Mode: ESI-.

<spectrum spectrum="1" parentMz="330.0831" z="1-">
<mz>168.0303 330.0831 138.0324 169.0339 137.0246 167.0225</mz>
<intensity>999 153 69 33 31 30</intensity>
<ion>"C7H6NO4-" "C13H16NO9- (precursor)" "" "" "" ""</ion>
</spectrum>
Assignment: Likely formula C13H17NO9 ([M-H]-, ion C13H16NO9-). Estimated probability 1.00. Energy setting: 27.5.

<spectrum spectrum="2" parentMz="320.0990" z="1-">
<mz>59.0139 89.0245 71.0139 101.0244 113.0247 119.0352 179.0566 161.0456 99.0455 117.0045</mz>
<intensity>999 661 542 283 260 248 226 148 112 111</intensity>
<ion>"C2H3O2-" "C3H5O3-" "C3H3O2-" "C4H5O3-" "C5H5O3-" "C4H7O4-" "C6H11O6-" "C6H9O5-" "C5H7O2-" ""</ion>
</spectrum>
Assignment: Tentative composition C12H18NO9-. Estimated probability 0.65. Energy setting: 27.5.

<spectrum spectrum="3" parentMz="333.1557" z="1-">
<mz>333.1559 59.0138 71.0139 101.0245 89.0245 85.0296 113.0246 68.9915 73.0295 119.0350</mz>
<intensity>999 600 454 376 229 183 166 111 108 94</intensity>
<ion>"C15H25O8- (precursor)" "C2H3O2-" "C3H3O2-" "C4H5O3-" "C3H5O3-" "C4H5O2-" "C5H5O3-" "" "C3H5O2-" "C4H7O4-"</ion>
</spectrum>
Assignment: Likely formula C15H26O8 ([M-H]-, ion C15H25O8-). Estimated probability 0.99. Energy setting: 27.5.

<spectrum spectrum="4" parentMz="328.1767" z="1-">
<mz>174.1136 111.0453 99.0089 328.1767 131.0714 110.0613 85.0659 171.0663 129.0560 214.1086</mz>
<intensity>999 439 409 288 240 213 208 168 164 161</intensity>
<ion>"C8H16NO3-" "C6H7O2-" "C4H3O3-" "C16H26NO6- (precursor)" "C6H11O3-" "C6H8NO-" "C5H9O-" "C8H11O4-" "C6H9O3-" "C10H16NO4-"</ion>
</spectrum>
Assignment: Likely formula C16H27NO6 ([M-H]-, ion C16H26NO6-). Estimated probability 0.97. Energy setting: 27.5.

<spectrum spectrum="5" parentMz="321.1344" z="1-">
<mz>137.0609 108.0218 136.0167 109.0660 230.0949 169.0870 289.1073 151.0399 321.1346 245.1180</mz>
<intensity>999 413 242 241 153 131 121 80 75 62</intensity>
<ion>"C8H9O2-" "C6H4O2-•" "C7H4O3-•" "C7H9O-" "C14H14O3-•" "C9H13O3-" "" "C8H7O3-" "C17H21O6- (precursor)" "C15H17O3- (loss of C2H4O3)"</ion>
</spectrum>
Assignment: Likely formula C17H22O6 ([M-H]-, ion C17H21O6-). Estimated probability 0.99. Energy setting: 27.5.

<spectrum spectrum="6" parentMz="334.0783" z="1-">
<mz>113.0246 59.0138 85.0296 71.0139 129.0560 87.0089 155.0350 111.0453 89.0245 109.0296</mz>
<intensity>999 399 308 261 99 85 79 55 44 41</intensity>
<ion>"C5H5O3-" "C2H3O2-" "C4H5O2-" "C3H3O2-" "C6H9O3-" "C3H3O3-" "C7H7O4-" "C6H7O2-" "C3H5O3-" "C6H5O2-"</ion>
</spectrum>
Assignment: Likely formula C12H17NO10 ([M-H]-, ion C12H16NO10-). Estimated probability 0.76. Energy setting: 27.5.

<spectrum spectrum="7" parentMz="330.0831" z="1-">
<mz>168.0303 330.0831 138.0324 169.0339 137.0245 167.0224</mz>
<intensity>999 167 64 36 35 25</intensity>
<ion>"C7H6NO4-" "C13H16NO9- (precursor)" "" "" "" ""</ion>
</spectrum>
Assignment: Likely formula C13H17NO9 ([M-H]-, ion C13H16NO9-). Estimated probability 1.00. Energy setting: 27.5.

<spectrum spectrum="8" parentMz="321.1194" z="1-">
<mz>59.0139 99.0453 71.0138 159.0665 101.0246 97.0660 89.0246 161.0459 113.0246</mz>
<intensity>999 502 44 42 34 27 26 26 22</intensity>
<ion>"C2H3O2-" "C5H7O2-" "C3H3O2-" "C7H11O4-" "" "" "" "" ""</ion>
</spectrum>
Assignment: Composition C13H21O9-; not identified further. Estimated probability 0.96. Energy setting: 27.5.

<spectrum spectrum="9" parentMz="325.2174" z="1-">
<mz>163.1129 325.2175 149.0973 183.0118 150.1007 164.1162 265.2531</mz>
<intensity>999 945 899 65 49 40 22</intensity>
<ion>"C11H15O-" "C22H29O2- (precursor)" "C10H13O-" "" "" "" ""</ion>
</spectrum>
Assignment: Likely formula C22H30O2 ([M-H]-, ion C22H29O2-). Estimated probability 1.00. Energy setting: 27.5.
Candidates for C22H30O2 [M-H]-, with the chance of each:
  Cc1cc(Cc2cc(C)cc(C(C)(C)C)c2O)c(O)c(C(C)C)c1, p=0.19
  Cc1cc(Cc2cccc(C(C)(C)C)c2O)c(O)c(C(C)(C)C)c1, p=0.05
  Cc1cc(Cc2cc(C(C)(C)C)ccc2O)c(O)c(C(C)(C)C)c1, p=0.04
  Cc1cc(O)c(C(C)C)cc1Cc1cc(C(C)(C)C)c(O)cc1C, p=0.03
  Cc1cc(C(C)(C)C)cc(Cc2cc(C(C)(C)C)ccc2O)c1O (in silico), p=0.03
  none of these, p=0.66

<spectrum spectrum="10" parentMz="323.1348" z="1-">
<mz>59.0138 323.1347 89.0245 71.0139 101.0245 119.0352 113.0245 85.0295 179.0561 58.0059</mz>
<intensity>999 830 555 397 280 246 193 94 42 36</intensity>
<ion>"C2H3O2-" "C13H23O9- (precursor)" "C3H5O3-" "C3H3O2-" "C4H5O3-" "C4H7O4-" "C5H5O3-" "C4H5O2-" "C6H11O6-" ""</ion>
</spectrum>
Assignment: Composition C13H23O9-; not identified further. Estimated probability 1.00. Energy setting: 27.5.

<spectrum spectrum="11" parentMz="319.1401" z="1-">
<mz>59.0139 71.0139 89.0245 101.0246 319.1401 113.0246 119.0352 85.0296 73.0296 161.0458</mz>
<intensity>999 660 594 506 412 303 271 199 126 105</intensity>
<ion>"C2H3O2-" "C3H3O2-" "C3H5O3-" "C4H5O3-" "C14H23O8- (precursor)" "C5H5O3-" "C4H7O4-" "C4H5O2-" "C3H5O2-" "C6H9O5-"</ion>
</spectrum>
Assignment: Likely formula C14H24O8 ([M-H]-, ion C14H23O8-). Estimated probability 0.99. Energy setting: 27.5.

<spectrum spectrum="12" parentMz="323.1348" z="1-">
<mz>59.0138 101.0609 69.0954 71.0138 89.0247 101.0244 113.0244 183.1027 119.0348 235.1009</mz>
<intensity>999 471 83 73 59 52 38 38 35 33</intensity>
<ion>"C2H3O2-" "C5H9O2-" "" "C3H3O2-" "C3H5O3-" "C4H5O3-" "" "" "" ""</ion>
</spectrum>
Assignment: Likely formula C11H20O7 ([M+CH3COO]-, ion C13H23O9-). Estimated probability 0.74. Energy setting: 27.5.

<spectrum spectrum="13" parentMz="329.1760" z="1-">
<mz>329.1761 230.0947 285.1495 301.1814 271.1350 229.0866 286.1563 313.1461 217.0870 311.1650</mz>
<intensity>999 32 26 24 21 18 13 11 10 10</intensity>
<ion>"C20H25O4- (precursor)" "C14H14O3-•" "C18H21O3- (loss of C2H4O)" "C19H25O3- (loss of CO)" "C17H19O3- (loss of C3H6O)" "C14H13O3-" "" "C19H21O4- (loss of CH4)" "C13H13O3-" ""</ion>
</spectrum>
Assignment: Likely formula C20H26O4 ([M-H]-, ion C20H25O4-). Estimated probability 0.99. Energy setting: 27.5.
Candidates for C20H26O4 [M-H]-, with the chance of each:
  14-deoxycoleon U, CC(C)c1cc2c(c(O)c1O)C1(C)CCCC(C)(C)C1=C(O)C2=O, p=0.11
  none of these, p=0.89

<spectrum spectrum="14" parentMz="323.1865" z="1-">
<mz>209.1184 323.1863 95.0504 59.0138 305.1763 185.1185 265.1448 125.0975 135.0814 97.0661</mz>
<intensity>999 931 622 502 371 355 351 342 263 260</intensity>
<ion>"C12H17O3-" "C18H27O5- (precursor)" "C6H7O-" "C2H3O2-" "C18H25O4- (loss of H2O)" "C10H17O3-" "C15H21O4- (loss of C3H6O)" "C8H13O-" "C9H11O-" "C6H9O-"</ion>
</spectrum>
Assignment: Composition C18H27O5-; not identified further. Estimated probability 1.00. Energy setting: 27.5.

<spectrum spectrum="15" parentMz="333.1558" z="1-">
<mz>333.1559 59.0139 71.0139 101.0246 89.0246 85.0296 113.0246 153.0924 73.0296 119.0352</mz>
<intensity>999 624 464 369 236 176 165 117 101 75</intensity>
<ion>"C15H25O8- (precursor)" "C2H3O2-" "C3H3O2-" "C4H5O3-" "C3H5O3-" "C4H5O2-" "C5H5O3-" "C9H13O2-" "C3H5O2-" "C4H7O4-"</ion>
</spectrum>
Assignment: Likely formula C15H26O8 ([M-H]-, ion C15H25O8-). Estimated probability 0.99. Energy setting: 27.5.

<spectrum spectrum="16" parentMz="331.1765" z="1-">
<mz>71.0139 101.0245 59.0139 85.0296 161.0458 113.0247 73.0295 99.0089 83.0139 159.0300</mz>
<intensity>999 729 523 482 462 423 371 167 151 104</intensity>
<ion>"C3H3O2-" "C4H5O3-" "C2H3O2-" "C4H5O2-" "C6H9O5-" "C5H5O3-" "C3H5O2-" "C4H3O3-" "C4H3O2-" "C6H7O5-"</ion>
</spectrum>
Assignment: Likely formula C16H28O7 ([M-H]-, ion C16H27O7-). Likely class: Prenol lipids. Estimated probability 0.98. Energy setting: 27.5.

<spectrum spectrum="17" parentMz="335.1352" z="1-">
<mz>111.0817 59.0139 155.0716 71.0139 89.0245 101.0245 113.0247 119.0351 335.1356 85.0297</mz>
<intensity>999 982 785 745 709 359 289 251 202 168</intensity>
<ion>"C7H11O-" "C2H3O2-" "C8H11O3-" "C3H3O2-" "C3H5O3-" "C4H5O3-" "C5H5O3-" "C4H7O4-" "C14H23O9- (precursor)" "C4H5O2-"</ion>
</spectrum>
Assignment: Likely formula C14H24O9 ([M-H]-, ion C14H23O9-). Estimated probability 0.98. Energy setting: 27.5.

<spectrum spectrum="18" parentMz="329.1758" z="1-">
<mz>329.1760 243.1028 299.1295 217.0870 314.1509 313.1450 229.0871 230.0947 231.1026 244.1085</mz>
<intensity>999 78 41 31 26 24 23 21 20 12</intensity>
<ion>"C20H25O4- (precursor)" "C15H15O3- (loss of C5H10O)" "C18H19O4- (loss of C2H6)" "C13H13O3-" "" "C19H21O4- (loss of CH4)" "C14H13O3-" "C14H14O3-•" "C14H15O3- (loss of C6H10O)" ""</ion>
</spectrum>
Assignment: Likely formula C20H26O4 ([M-H]-, ion C20H25O4-). Likely class: Prenol lipids. Estimated probability 0.99. Energy setting: 27.5.
Candidates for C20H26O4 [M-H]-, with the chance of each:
  CC(C)c1cc2c(c(O)c1O)C1(C)CCC(=O)C(C)(C)C1CC2=O, p=0.08
  14-deoxycoleon U, CC(C)c1cc2c(c(O)c1O)C1(C)CCCC(C)(C)C1=C(O)C2=O, p=0.04
  none of these, p=0.88

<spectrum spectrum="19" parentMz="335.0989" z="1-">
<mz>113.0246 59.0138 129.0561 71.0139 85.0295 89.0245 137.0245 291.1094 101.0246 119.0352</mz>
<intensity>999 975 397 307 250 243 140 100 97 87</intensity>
<ion>"C5H5O3-" "C2H3O2-" "" "C3H3O2-" "C4H5O2-" "C3H5O3-" "" "" "C4H5O3-" "C4H7O4-"</ion>
</spectrum>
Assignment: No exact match. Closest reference: 2-methylidene-4-[(2R,3R,4S,5S,6R)-3,4,5-trihydroxy-6-(hydroxymethyl)oxan-2-yl]oxybutanoic acid, C=C(CCOC1OC(CO)C(O)C(O)C1O)C(=O)O ([M-H]- 277.0929), shifted by +58.0055 (+C2H2O2). Formula C13H20O10, [M-H]-. Treat the relationship as a lead only. Energy setting: 27.5.

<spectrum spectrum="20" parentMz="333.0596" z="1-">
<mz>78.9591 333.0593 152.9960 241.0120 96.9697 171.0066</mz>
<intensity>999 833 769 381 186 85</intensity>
<ion>"O3P-" "C9H18O11P- (precursor)" "C3H6O5P-" "C6H10O8P- (loss of C3H8O3)" "H2O4P-" "C3H8O6P-"</ion>
</spectrum>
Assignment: Likely formula C9H19O11P ([M-H]-, ion C9H18O11P-). Likely class: Glycerophospholipids. Estimated probability 0.99. Energy setting: 27.5.
Candidates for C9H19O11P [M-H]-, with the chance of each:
  Glycerylphosphoinositol, O=P(O)(OCC(O)CO)OC1C(O)C(O)C(O)C(O)C1O, p=0.49
  O=P(O)(OCC(O)CO)OC1OC(CO)C(O)C(O)C1O, p=0.07
  O=P(O)(OC(CO)CO)OC1C(O)C(O)C(O)C(O)C1O (in silico), p=0.03
  none of these, p=0.41

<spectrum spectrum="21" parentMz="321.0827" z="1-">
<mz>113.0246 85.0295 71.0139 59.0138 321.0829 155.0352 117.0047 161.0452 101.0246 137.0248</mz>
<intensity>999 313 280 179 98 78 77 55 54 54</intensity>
<ion>"C5H5O3-" "C4H5O2-" "C3H3O2-" "C2H3O2-" "C12H17O10- (precursor)" "C7H7O4-" "" "C6H9O5-" "C4H5O3-" "C7H5O3-"</ion>
</spectrum>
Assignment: Composition C12H17O10-; not identified further. Estimated probability 0.98. Energy setting: 27.5.

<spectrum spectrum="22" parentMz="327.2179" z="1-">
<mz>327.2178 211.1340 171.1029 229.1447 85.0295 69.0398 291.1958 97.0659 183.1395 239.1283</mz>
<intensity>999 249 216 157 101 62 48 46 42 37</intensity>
<ion>"C18H31O5- (precursor)" "C12H19O3-" "C9H15O3-" "C12H21O4- (loss of C6H10O)" "C4H5O2-" "" "" "C6H9O-" "C11H19O2-" ""</ion>
</spectrum>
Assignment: C18H32O5, seen as [M-H]-: FA 18:2;O3. Class: fatty acid. Energy setting: 27.5.

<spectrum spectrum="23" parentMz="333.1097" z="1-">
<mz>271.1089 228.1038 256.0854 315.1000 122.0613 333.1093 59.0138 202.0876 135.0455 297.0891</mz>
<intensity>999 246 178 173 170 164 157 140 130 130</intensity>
<ion>"C15H15N2O3- (loss of CH2O3)" "C14H14NO2-" "C14H12N2O3-•" "C16H15N2O5- (loss of H2O)" "C7H8NO-" "C16H17N2O6- (precursor)" "C2H3O2-" "C12H12NO2-" "C8H7O2-" "C16H13N2O4- (loss of 2 H2O)"</ion>
</spectrum>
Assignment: Likely formula C16H18N2O6 ([M-H]-, ion C16H17N2O6-). Estimated probability 0.98. Energy setting: 27.5.

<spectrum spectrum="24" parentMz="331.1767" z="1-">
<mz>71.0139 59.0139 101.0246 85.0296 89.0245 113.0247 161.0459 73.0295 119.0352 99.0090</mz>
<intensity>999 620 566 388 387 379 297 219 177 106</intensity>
<ion>"C3H3O2-" "C2H3O2-" "C4H5O3-" "C4H5O2-" "C3H5O3-" "C5H5O3-" "C6H9O5-" "C3H5O2-" "C4H7O4-" "C4H3O3-"</ion>
</spectrum>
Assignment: Likely formula C16H28O7 ([M-H]-, ion C16H27O7-). Estimated probability 0.98. Energy setting: 27.5.

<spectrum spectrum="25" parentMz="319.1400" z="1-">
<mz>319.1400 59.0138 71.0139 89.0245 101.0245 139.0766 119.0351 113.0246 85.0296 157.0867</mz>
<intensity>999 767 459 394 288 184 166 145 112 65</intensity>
<ion>"C14H23O8- (precursor)" "C2H3O2-" "C3H3O2-" "C3H5O3-" "C4H5O3-" "C8H11O2-" "C4H7O4-" "C5H5O3-" "C4H5O2-" "C8H13O3-"</ion>
</spectrum>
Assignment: Composition C14H23O8-; not identified further. Estimated probability 1.00. Energy setting: 27.5.

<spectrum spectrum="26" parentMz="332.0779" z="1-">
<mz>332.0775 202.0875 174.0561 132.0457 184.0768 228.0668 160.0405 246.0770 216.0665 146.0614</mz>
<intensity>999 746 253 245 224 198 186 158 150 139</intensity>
<ion>"C16H14NO7- (precursor)" "C12H12NO2-" "C10H8NO2-" "C8H6NO-" "C12H10NO-" "C13H10NO3-" "C9H6NO2-" "C13H12NO4- (loss of C3H2O3)" "C12H10NO3-" "C9H8NO-"</ion>
</spectrum>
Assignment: Likely formula C16H15NO7 ([M-H]-, ion C16H14NO7-). Estimated probability 0.98. Energy setting: 27.5.

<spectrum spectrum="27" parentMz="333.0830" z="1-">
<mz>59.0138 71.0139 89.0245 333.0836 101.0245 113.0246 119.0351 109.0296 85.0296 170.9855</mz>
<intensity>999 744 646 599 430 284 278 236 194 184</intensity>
<ion>"C2H3O2-" "C3H3O2-" "C3H5O3-" "C13H17O10- (precursor)" "C4H5O3-" "C5H5O3-" "C4H7O4-" "C6H5O2-" "C4H5O2-" ""</ion>
</spectrum>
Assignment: Likely formula C13H18O10 ([M-H]-, ion C13H17O10-). Estimated probability 0.97. Energy setting: 27.5.

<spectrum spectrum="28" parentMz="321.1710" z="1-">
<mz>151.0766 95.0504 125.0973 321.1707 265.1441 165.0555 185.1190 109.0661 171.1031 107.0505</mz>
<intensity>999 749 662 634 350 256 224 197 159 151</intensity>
<ion>"C9H11O2-" "C6H7O-" "C8H13O-" "C18H25O5- (precursor)" "" "C9H9O3-" "C10H17O3-" "C7H9O-" "C9H15O3-" "C7H7O-"</ion>
</spectrum>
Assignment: Likely formula C18H26O5 ([M-H]-, ion C18H25O5-). Estimated probability 0.98. Energy setting: 27.5.

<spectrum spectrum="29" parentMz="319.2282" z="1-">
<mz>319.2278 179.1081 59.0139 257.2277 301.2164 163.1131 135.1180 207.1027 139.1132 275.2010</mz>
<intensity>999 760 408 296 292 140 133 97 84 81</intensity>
<ion>"C20H31O3- (precursor)" "C11H15O2-" "C2H3O2-" "C19H29- (loss of CH2O3)" "" "C11H15O-" "C10H15-" "C12H15O3-" "C9H15O-" ""</ion>
</spectrum>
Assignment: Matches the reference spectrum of FA 20:4;O: C20H32O3, ion [M-H]-. Compound class: fatty acid. Energy setting: 27.5.

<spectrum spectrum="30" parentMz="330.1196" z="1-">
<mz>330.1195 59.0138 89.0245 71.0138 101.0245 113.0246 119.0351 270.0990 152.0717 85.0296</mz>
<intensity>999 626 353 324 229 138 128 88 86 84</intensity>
<ion>"C14H20NO8- (precursor)" "C2H3O2-" "C3H5O3-" "C3H3O2-" "C4H5O3-" "C5H5O3-" "C4H7O4-" "C12H16NO6- (loss of C2H4O2)" "C8H10NO2-" "C4H5O2-"</ion>
</spectrum>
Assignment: Composition C14H20NO8-; not identified further. Estimated probability 1.00. Energy setting: 27.5.

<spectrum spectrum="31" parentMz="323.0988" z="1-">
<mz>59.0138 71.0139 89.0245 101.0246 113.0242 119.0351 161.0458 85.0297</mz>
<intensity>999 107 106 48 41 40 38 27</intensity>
<ion>"C2H3O2-" "C3H3O2-" "C3H5O3-" "C4H5O3-" "C5H5O3-" "C4H7O4-" "" ""</ion>
</spectrum>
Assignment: Composition C12H19O10-; not identified further. Estimated probability 1.00. Energy setting: 27.5.

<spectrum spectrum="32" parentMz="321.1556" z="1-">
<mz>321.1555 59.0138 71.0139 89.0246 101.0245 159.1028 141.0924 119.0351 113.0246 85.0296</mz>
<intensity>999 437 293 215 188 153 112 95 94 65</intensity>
<ion>"C14H25O8- (precursor)" "C2H3O2-" "C3H3O2-" "C3H5O3-" "C4H5O3-" "C8H15O3-" "C8H13O2-" "C4H7O4-" "C5H5O3-" "C4H5O2-"</ion>
</spectrum>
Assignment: Composition C14H25O8-; not identified further. Estimated probability 1.00. Energy setting: 27.5.

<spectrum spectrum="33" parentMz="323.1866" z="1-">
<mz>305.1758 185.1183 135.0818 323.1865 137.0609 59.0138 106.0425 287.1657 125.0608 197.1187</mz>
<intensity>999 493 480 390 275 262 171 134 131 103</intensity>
<ion>"C18H25O4- (loss of H2O)" "C10H17O3-" "C9H11O-" "C18H27O5- (precursor)" "C8H9O2-" "C2H3O2-" "C7H6O-•" "C18H23O3- (loss of 2 H2O)" "C7H9O2-" "C11H17O3-"</ion>
</spectrum>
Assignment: Composition C18H27O5-; not identified further. Likely class: Fatty Acyls. Estimated probability 1.00. Energy setting: 27.5.

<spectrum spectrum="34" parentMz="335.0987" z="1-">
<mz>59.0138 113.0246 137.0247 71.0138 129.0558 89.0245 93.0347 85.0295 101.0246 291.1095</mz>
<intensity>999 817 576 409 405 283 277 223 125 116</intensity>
<ion>"C2H3O2-" "C5H5O3-" "C7H5O3-" "C3H3O2-" "C6H9O3-" "C3H5O3-" "C6H5O-" "C4H5O2-" "C4H5O3-" ""</ion>
</spectrum>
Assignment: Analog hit: Shanzhiside | CC1(O)CC(O)C2C(C(=O)O)=COC(OC3OC(CO)C(O)C(O)C3O)C21 | [M-H]- | delta -56.0262 | -C3H4O. Formula C13H20O10, [M-H]-. The scaffold is a hypothesis. Energy setting: 27.5.

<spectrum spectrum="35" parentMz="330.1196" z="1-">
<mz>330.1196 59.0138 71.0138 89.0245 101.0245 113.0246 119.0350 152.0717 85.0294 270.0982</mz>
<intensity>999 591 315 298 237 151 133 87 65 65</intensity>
<ion>"C14H20NO8- (precursor)" "C2H3O2-" "C3H3O2-" "C3H5O3-" "C4H5O3-" "C5H5O3-" "C4H7O4-" "C8H10NO2-" "C4H5O2-" "C12H16NO6- (loss of C2H4O2)"</ion>
</spectrum>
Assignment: Composition C14H20NO8-; not identified further. Estimated probability 1.00. Energy setting: 27.5.

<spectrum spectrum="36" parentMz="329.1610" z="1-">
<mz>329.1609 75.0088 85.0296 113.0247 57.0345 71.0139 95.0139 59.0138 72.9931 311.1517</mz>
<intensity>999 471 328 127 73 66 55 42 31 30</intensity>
<ion>"C16H25O7- (precursor)" "C2H3O3-" "C4H5O2-" "C5H5O3-" "C3H5O-" "C3H3O2-" "C5H3O2-" "C2H3O2-" "C2HO3-" "C16H23O6- (loss of H2O)"</ion>
</spectrum>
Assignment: Likely formula C16H26O7 ([M-H]-, ion C16H25O7-). Likely class: Organooxygen compounds. Estimated probability 0.98. Energy setting: 27.5.
Candidates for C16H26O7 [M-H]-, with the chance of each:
  CC1(C)C2CCC1(C)C(OC1OC(C(=O)O)C(O)C(O)C1O)C2, p=0.18
  none of these, p=0.82

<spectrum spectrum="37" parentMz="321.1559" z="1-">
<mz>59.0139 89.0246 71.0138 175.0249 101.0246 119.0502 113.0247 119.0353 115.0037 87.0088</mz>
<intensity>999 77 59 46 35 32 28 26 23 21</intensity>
<ion>"C2H3O2-" "C3H5O3-" "C3H3O2-" "C6H7O6-" "" "" "" "" "" ""</ion>
</spectrum>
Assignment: Likely formula C14H26O8 ([M-H]-, ion C14H25O8-). Estimated probability 0.70. Energy setting: 27.5.

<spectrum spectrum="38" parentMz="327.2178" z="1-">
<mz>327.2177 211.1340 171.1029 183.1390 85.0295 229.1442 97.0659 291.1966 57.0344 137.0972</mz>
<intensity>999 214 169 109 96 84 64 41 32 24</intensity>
<ion>"C18H31O5- (precursor)" "C12H19O3-" "C9H15O3-" "C11H19O2-" "C4H5O2-" "C12H21O4- (loss of C6H10O)" "C6H9O-" "C18H27O3- (loss of 2 H2O)" "C3H5O-" ""</ion>
</spectrum>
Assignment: [M-H]- of C18H32O5. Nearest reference: FA 18:2;O3; the fit is partial. Energy setting: 27.5.

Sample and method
Study organism: Lygodium japonicum
Acquired on: Q Exactive
Project: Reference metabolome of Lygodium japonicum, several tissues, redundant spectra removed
